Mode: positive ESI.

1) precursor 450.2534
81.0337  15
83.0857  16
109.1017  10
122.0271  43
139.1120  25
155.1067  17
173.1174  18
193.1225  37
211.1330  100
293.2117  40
Likely formula C21H39NO7S ([M+H]+, ion C21H40NO7S+). (p = 0.98). Elutes at 499 s.
Fragment ions: 81.0337: C5H5O+ | 83.0857: C6H11+ | 109.1017: C8H13+ | 122.0271: C3H8NO2S+ | 139.1120: C9H15O+ | 155.1067: C9H15O2+ | 173.1174: C9H17O3+ | 193.1225: C12H17O2+ | 211.1330: C12H19O3+ | 293.2117: C18H29O3+

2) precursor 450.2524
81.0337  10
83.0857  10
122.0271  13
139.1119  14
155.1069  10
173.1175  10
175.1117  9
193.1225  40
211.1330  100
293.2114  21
Likely formula C21H39NO7S ([M+H]+, ion C21H40NO7S+). (p = 0.99). Elutes at 472 s.
Fragment ions: 81.0337: C5H5O+ | 83.0857: C6H11+ | 122.0271: C3H8NO2S+ | 139.1119: C9H15O+ | 155.1069: C9H15O2+ | 173.1175: C9H17O3+ | 175.1117: C12H15O+ | 193.1225: C12H17O2+ | 211.1330: C12H19O3+ | 293.2114: C18H29O3+

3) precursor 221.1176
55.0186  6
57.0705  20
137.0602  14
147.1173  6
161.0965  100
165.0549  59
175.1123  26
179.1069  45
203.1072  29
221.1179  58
The ion is C13H17O3+. (p = 1.00). Elutes at 711 s.
Fragment ions: 55.0186: C3H3O+ | 57.0705: C4H9+ | 137.0602: C8H9O2+ loss of C5H8O | 147.1173: C11H15+ loss of C2H2O3 | 161.0965: C11H13O+ loss of C2H4O2 | 165.0549: C9H9O3+ loss of C4H8 | 175.1123: C12H15O+ loss of CH2O2 | 179.1069: C11H15O2+ loss of C2H2O | 203.1072: C13H15O2+ loss of H2O | 221.1179: precursor

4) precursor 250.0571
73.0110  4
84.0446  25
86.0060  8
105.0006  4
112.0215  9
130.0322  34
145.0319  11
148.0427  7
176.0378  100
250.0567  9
C9H16NO3S2+ fits the precursor and fragments; [M+H]+ of C9H15NO3S2. Structure not assigned. Elutes at 508 s.
Fragment ions: 73.0110: C3H5S+ | 84.0446: C4H6NO+ | 86.0060: C3H4NS+ | 105.0006: C3H5O2S+ | 112.0215: C5H6NS+ | 130.0322: C5H8NOS+ | 145.0319: C6H9O2S+ | 148.0427: C5H10NO2S+ | 176.0378: C6H10NO3S+ loss of C3H6S | 250.0567: precursor

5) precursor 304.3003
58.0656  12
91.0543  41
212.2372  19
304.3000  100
The ion is C21H38N+. Likely class: Benzene and substituted derivatives. (p = 1.00). Elutes at 626 s.
Fragment ions: 58.0656: C3H8N+ | 91.0543: C7H7+ | 212.2372: C14H30N+ loss of C7H8 | 304.3000: precursor

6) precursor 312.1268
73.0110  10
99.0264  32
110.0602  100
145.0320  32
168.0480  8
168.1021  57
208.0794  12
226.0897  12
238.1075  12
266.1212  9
Likely formula C15H21NO4S ([M+H]+, ion C15H22NO4S+). Likely class: Carboxylic acids and derivatives. (p = 0.76). Elutes at 520 s.
Fragment ions: 73.0110: C3H5S+ | 99.0264: C5H7S+ | 110.0602: C6H8NO+ | 145.0320: C6H9O2S+ | 168.0480: C8H10NOS+ | 168.1021: C9H14NO2+ | 208.0794: C11H14NOS+ | 226.0897: C11H16NO2S+ loss of C4H6O2 | 238.1075: C12H16NO4+ loss of C3H6S | 266.1212: C14H20NO2S+ loss of CH2O2

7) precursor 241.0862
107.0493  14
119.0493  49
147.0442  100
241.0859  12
The ion is C15H13O3+. (p = 1.00). Elutes at 574 s.
Fragment ions: 107.0493: C7H7O+ | 119.0493: C8H7O+ | 147.0442: C9H7O2+ loss of C6H6O | 241.0859: precursor

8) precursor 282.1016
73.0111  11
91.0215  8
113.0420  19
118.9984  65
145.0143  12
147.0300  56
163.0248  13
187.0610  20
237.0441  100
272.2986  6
No confident match or formula. Elutes at 552 s.

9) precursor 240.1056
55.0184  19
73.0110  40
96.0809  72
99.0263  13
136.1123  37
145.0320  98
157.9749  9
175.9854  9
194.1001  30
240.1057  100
The ion is C12H18NO2S+. Likely class: Carboxylic acids and derivatives. (p = 0.92). Elutes at 664 s.
Fragment ions: 55.0184: C3H3O+ | 73.0110: C3H5S+ | 96.0809: C6H10N+ | 99.0263: C5H7S+ | 136.1123: C9H14N+ | 145.0320: C6H9O2S+ loss of C6H9N | 194.1001: C11H16NS+ loss of CH2O2 | 240.1057: precursor

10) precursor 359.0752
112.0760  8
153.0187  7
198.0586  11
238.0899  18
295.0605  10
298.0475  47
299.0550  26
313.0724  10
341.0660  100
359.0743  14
Likely formula C18H14O8 ([M+H]+, ion C18H15O8+). (p = 0.90). Elutes at 466 s.
Fragment ions: 153.0187: C7H5O4+ | 295.0605: C17H11O5+ loss of CH2O2 + H2O | 298.0475: C16H10O6+• | 299.0550: C16H11O6+ loss of C2H4O2 | 341.0660: C18H13O7+ loss of H2O | 359.0743: precursor

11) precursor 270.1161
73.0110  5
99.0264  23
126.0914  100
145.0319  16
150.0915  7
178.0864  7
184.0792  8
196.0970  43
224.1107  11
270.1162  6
Likely formula C13H19NO3S ([M+H]+, ion C13H20NO3S+). Likely class: Carboxylic acids and derivatives. (p = 0.82). Elutes at 555 s.
Fragment ions: 73.0110: C3H5S+ | 99.0264: C5H7S+ | 126.0914: C7H12NO+ | 145.0319: C6H9O2S+ | 150.0915: C9H12NO+ | 178.0864: C10H12NO2+ loss of C3H8OS | 184.0792: C9H14NOS+ loss of C4H6O2 | 196.0970: C10H14NO3+ loss of C3H6S | 224.1107: C12H18NOS+ loss of CH2O2 | 270.1162: precursor

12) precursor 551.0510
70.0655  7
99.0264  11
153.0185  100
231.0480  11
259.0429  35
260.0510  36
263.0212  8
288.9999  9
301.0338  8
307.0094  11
No annotation. Elutes at 489 s.

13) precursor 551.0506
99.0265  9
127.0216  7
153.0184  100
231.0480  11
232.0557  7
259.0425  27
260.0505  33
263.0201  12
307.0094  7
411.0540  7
No confident match or formula. Elutes at 484 s.

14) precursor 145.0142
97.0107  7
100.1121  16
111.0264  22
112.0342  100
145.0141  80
The ion is C6H9S2+. (p = 0.91). Elutes at 683 s.
Fragment ions: 97.0107: C5H5S+ loss of CH4S | 111.0264: C6H7S+ loss of H2S | 145.0141: precursor
Candidates for C6H8S2 [M+H]+, with the chance of each: 0.10 CC1=CSSC=C1C (in silico) | 0.07 2,4-dimethylthiophene-3-thiol, Cc1csc(C)c1S | 0.07 3,6-dimethyldithiine, CC1=CC=C(C)SS1 | 0.07 3,4-dimethyldithiine, CC1=C(C)SSC=C1 | 0.69 other

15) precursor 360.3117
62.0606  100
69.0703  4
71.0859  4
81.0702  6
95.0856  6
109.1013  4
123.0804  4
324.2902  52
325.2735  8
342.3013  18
Likely formula C20H41NO4 ([M+H]+, ion C20H42NO4+). (p = 0.99). Elutes at 645 s.
Fragment ions: 62.0606: C2H8NO+ | 71.0859: C5H11+ | 81.0702: C6H9+ | 95.0856: C7H11+ | 324.2902: C20H38NO2+ loss of 2 H2O | 325.2735: C20H37O3+ loss of H2O + NH3 | 342.3013: C20H40NO3+ loss of H2O
Candidates for C20H41NO4 [M+H]+, with the chance of each: 0.11 9,10-dihydroxy-N-(2-hydroxyethyl)octadecanamide, CCCCCCCCC(O)C(O)CCCCCCCC(=O)NCCO | 0.89 other

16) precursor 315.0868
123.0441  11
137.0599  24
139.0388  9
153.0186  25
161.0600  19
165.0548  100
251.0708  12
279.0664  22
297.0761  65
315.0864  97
The ion is C17H15O6+. (p = 1.00). Elutes at 530 s.
Fragment ions: 123.0441: C7H7O2+ | 137.0599: C8H9O2+ | 139.0388: C7H7O3+ | 153.0186: C7H5O4+ | 161.0600: C10H9O2+ | 165.0548: C9H9O3+ | 251.0708: C16H11O3+ loss of CH2O2 + H2O | 279.0664: C17H11O4+ loss of 2 H2O | 297.0761: C17H13O5+ loss of H2O | 315.0864: precursor
Candidates for C17H14O6 [M+H]+, with the chance of each: 0.08 O=C1C(=Cc2cc(O)c(O)c(O)c2)CCc2cc(O)c(O)cc21 | 0.03 COc1cc2c(cc1O)C1(COc3cc(O)cc(O)c3C1=O)C2 | 0.89 other

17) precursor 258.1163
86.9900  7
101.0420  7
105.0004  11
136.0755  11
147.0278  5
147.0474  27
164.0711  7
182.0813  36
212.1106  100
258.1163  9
Likely formula C12H19NO3S ([M+H]+, ion C12H20NO3S+). Likely class: Carboxylic acids and derivatives. (p = 0.82). Elutes at 517 s.
Fragment ions: 86.9900: C3H3OS+ | 101.0420: C5H9S+ | 105.0004: C3H5O2S+ | 136.0755: C8H10NO+ | 147.0474: C6H11O2S+ | 164.0711: C9H10NO2+ loss of C3H10OS | 182.0813: C9H12NO3+ loss of C3H8S | 212.1106: C11H18NOS+ loss of CH2O2 | 258.1163: precursor

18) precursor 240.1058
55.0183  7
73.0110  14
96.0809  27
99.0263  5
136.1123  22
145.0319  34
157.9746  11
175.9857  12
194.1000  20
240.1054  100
The ion is C12H18NO2S+. Likely class: Carboxylic acids and derivatives. (p = 0.92). Elutes at 613 s.
Fragment ions: 55.0183: C3H3O+ | 73.0110: C3H5S+ | 96.0809: C6H10N+ | 99.0263: C5H7S+ | 136.1123: C9H14N+ | 145.0319: C6H9O2S+ loss of C6H9N | 194.1000: C11H16NS+ loss of CH2O2 | 240.1054: precursor

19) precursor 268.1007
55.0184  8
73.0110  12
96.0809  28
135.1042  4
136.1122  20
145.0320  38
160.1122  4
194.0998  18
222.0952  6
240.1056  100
Level 4: C13H17NO3S | [M+H]+. Elutes at 614 s.
Fragment ions: 55.0184: C3H3O+ | 73.0110: C3H5S+ | 96.0809: C6H10N+ | 136.1122: C9H14N+ | 145.0320: C6H9O2S+ | 194.0998: C11H16NS+ loss of C2H2O3 | 222.0952: C12H16NOS+ loss of CH2O2 | 240.1056: C12H18NO2S+ loss of CO

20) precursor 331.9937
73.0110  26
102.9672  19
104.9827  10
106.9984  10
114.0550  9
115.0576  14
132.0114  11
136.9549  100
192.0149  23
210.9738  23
Not annotated. Elutes at 467 s.

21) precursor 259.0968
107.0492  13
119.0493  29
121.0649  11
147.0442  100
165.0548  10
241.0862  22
The ion is C15H15O4+. Likely class: Stilbenes. (p = 1.00). Elutes at 575 s.
Fragment ions: 107.0492: C7H7O+ | 119.0493: C8H7O+ | 121.0649: C8H9O+ | 147.0442: C9H7O2+ | 165.0548: C9H9O3+ loss of C6H6O | 241.0862: C15H13O3+ loss of H2O

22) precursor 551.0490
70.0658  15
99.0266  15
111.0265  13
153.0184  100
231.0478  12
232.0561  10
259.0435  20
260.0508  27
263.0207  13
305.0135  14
Unknown. Elutes at 479 s.

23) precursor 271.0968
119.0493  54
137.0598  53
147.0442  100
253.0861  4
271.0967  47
The ion is C16H15O4+. (p = 1.00). Elutes at 454 s.
Fragment ions: 119.0493: C8H7O+ | 137.0598: C8H9O2+ | 147.0442: C9H7O2+ | 253.0861: C16H13O3+ loss of H2O | 271.0967: precursor

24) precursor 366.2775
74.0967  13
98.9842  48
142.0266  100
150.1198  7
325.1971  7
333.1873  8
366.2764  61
Likely formula C18H40NO4P ([M+H]+, ion C18H41NO4P+). Likely class: Organic phosphoric acids and derivatives. (p = 0.98). Elutes at 693 s.
Fragment ions: 74.0967: C4H12N+ | 98.9842: H4O4P+ | 142.0266: C2H9NO4P+ | 366.2764: precursor
Candidates for C18H40NO4P [M+H]+, with the chance of each: 0.21 2-aminoethyl hexadecyl hydrogen phosphate, CCCCCCCCCCCCCCCCOP(=O)(O)OCCN | 0.79 other

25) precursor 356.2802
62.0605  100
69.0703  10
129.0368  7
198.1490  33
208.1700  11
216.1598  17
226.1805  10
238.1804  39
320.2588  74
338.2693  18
Likely formula C20H37NO4 ([M+H]+, ion C20H38NO4+). Likely class: Organonitrogen compounds. (p = 0.90). Elutes at 478 s.
Fragment ions: 62.0605: C2H8NO+ | 69.0703: C5H9+ | 198.1490: C11H20NO2+ | 208.1700: C13H22NO+ | 216.1598: C11H22NO3+ | 226.1805: C13H24NO2+ | 238.1804: C14H24NO2+ | 320.2588: C20H34NO2+ loss of 2 H2O | 338.2693: C20H36NO3+ loss of H2O

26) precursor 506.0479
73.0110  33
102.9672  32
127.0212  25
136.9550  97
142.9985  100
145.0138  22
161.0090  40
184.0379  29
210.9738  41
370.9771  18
Not annotated. Elutes at 701 s.

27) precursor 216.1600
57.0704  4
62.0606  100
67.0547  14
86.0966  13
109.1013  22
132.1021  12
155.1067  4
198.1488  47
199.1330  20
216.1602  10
The ion is C11H22NO3+. Likely class: Organonitrogen compounds. (p = 1.00). Elutes at 484 s.
Fragment ions: 57.0704: C4H9+ | 62.0606: C2H8NO+ | 67.0547: C5H7+ | 86.0966: C5H12N+ | 109.1013: C8H13+ | 132.1021: C6H14NO2+ loss of C5H8O | 155.1067: C9H15O2+ loss of C2H7NO | 198.1488: C11H20NO2+ loss of H2O | 199.1330: C11H19O3+ loss of NH3 | 216.1602: precursor

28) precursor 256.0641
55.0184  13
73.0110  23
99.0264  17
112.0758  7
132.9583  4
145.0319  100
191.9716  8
Tentative composition C11H14NO4S+. (p = 0.53). Elutes at 519 s.
Fragment ions: 55.0184: C3H3O+ | 73.0110: C3H5S+ | 99.0264: C5H7S+ | 112.0758: C6H10NO+ | 145.0319: C6H9O2S+

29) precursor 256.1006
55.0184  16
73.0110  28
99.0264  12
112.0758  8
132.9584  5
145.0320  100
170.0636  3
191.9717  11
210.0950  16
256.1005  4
C12H18NO3S+ fits the precursor and fragments; [M+H]+ of C12H17NO3S. Structure not assigned. Elutes at 458 s.
Fragment ions: 55.0184: C3H3O+ | 73.0110: C3H5S+ | 99.0264: C5H7S+ | 112.0758: C6H10NO+ | 145.0320: C6H9O2S+ | 210.0950: C11H16NOS+ loss of CH2O2 | 256.1005: precursor

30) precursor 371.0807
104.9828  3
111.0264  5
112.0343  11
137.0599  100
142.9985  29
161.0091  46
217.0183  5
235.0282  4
Not annotated. Elutes at 627 s.

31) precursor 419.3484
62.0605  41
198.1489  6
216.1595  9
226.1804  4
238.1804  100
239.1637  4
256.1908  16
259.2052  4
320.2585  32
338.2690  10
Unassigned. Elutes at 476 s.

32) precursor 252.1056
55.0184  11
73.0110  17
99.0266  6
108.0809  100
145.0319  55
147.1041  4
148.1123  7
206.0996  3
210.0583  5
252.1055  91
The ion is C13H18NO2S+. Likely class: Carboxylic acids and derivatives. (p = 0.97). Elutes at 473 s.
Fragment ions: 55.0184: C3H3O+ | 73.0110: C3H5S+ | 99.0266: C5H7S+ | 108.0809: C7H10N+ | 145.0319: C6H9O2S+ | 148.1123: C10H14N+ | 210.0583: C10H12NO2S+ loss of C3H6 | 252.1055: precursor

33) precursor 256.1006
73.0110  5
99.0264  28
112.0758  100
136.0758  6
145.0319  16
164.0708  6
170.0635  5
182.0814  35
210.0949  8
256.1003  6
Level 4: C12H17NO3S | [M+H]+. Elutes at 511 s.
Fragment ions: 73.0110: C3H5S+ | 99.0264: C5H7S+ | 112.0758: C6H10NO+ | 136.0758: C8H10NO+ | 145.0319: C6H9O2S+ | 164.0708: C9H10NO2+ loss of C3H8OS | 170.0635: C8H12NOS+ loss of C4H6O2 | 182.0814: C9H12NO3+ loss of C3H6S | 210.0949: C11H16NOS+ loss of CH2O2 | 256.1003: precursor

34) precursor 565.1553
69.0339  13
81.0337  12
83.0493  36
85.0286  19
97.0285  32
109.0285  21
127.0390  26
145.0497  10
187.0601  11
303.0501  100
The ion is C26H29O14+. Likely class: Flavonoids. (p = 1.00). Elutes at 474 s.
Fragment ions: 69.0339: C4H5O+ | 81.0337: C5H5O+ | 83.0493: C5H7O+ | 85.0286: C4H5O2+ | 97.0285: C5H5O2+ | 109.0285: C6H5O2+ | 127.0390: C6H7O3+ | 145.0497: C6H9O4+ | 187.0601: C8H11O5+ | 303.0501: C15H11O7+

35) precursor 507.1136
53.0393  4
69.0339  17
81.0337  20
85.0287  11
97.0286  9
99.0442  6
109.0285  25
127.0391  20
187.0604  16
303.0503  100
[M+H]+ of Quercetin-3-O-glucosyl-6''-acetate (C23H22O13); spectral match. CC(=O)OCC1OC(Oc2c(-c3ccc(O)c(O)c3)oc3cc(O)cc(O)c3c2=O)C(O)C(O)C1O Isomers are not excluded. (Phenylpropanoids and polyketides / Flavonoids). Elutes at 475 s.
Fragment ions: 53.0393: C4H5+ | 69.0339: C4H5O+ | 81.0337: C5H5O+ | 85.0287: C4H5O2+ | 97.0286: C5H5O2+ | 99.0442: C5H7O2+ | 109.0285: C6H5O2+ | 127.0391: C6H7O3+ | 187.0604: C8H11O5+ | 303.0503: C15H11O7+

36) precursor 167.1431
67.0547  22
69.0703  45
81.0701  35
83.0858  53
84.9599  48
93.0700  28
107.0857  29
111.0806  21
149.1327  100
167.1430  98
The ion is C11H19O+. (p = 1.00). Elutes at 579 s.
Fragment ions: 67.0547: C5H7+ | 69.0703: C5H9+ loss of C6H10O | 81.0701: C6H9+ loss of C5H10O | 83.0858: C6H11+ loss of C5H8O | 93.0700: C7H9+ loss of C4H10O | 107.0857: C8H11+ loss of C3H8O | 111.0806: C7H11O+ loss of C4H8 | 149.1327: C11H17+ loss of H2O | 167.1430: precursor

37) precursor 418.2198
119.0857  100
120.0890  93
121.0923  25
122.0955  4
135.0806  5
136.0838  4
No confident match or formula. Elutes at 668 s.

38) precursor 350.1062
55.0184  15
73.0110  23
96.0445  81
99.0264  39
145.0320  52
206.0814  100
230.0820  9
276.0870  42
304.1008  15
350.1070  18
Likely formula C17H19NO5S ([M+H]+, ion C17H20NO5S+). (p = 0.70). Elutes at 503 s.
Fragment ions: 55.0184: C3H3O+ | 73.0110: C3H5S+ | 96.0445: C5H6NO+ | 99.0264: C5H7S+ | 145.0320: C6H9O2S+ | 206.0814: C11H12NO3+ | 230.0820: C13H12NO3+ | 276.0870: C14H14NO5+ loss of C3H6S | 304.1008: C16H18NO3S+ loss of CH2O2 | 350.1070: precursor
Candidates for C17H19NO5S [M+H]+, with the chance of each: 0.11 C=CCSCC(NCc1cc(=O)oc2c(C)c(O)ccc12)C(=O)O (in silico) | 0.89 other

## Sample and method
Species: Bacteroides thetaiotaomicron
Acquired on: Q Exactive
Preparation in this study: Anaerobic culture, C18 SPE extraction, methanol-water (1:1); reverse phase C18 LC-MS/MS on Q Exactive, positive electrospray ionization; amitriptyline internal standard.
Sample metadata: medium: PSB; treatment: Onions extract; time: 72 h; extract: C18 SPE, methanol-water (1:1); strain: VPI-5482; method: C18 reverse phase, positive mode, Q Exactive
Project: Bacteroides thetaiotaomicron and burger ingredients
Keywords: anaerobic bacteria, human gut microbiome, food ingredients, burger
